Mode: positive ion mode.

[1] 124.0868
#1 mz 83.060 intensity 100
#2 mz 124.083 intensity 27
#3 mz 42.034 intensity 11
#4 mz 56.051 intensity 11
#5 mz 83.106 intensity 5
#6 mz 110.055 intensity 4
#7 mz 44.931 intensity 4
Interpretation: Ion formula C6H10N3+; adduct and structure open. Retention time: 3 s.
Peak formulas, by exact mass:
- 42.034 = C2H4N+ (loss of C4H6N2)
- 83.060 = C4H7N2+ (loss of C2H3N)

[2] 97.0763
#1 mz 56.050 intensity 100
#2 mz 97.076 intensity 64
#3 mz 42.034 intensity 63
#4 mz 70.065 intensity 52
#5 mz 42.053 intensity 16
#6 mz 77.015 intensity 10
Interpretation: Ion formula C5H9N2+; adduct and structure open. Retention time: 10 s.
Peak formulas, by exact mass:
- 42.034 = C2H4N+ (loss of C3H5N)
- 56.050 = C3H6N+ (loss of C2H3N)
- 70.065 = C4H8N+ (loss of HCN)
- 97.076 = C5H9N2+ (precursor)

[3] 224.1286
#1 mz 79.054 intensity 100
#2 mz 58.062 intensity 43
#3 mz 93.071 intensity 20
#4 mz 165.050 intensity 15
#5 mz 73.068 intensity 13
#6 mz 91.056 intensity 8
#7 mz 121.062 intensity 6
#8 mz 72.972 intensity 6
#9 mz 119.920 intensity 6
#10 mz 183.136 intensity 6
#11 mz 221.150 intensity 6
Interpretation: Ion formula C12H18NO3+; adduct and structure open. Retention time: 10 s.
Peak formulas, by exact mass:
- 79.054 = C6H7+
- 93.071 = C7H9+

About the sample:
Sample origin: Mus musculus
Run details: method: Q-TOF positive mode, MS/MS, CSH column
Project: Metabolomics Workbench ST000321 - GNPS - Effects of LGG on current drinkers gut metabolism
Keywords: Metabolomics Workbench, ST000321, Metabolomics
Repository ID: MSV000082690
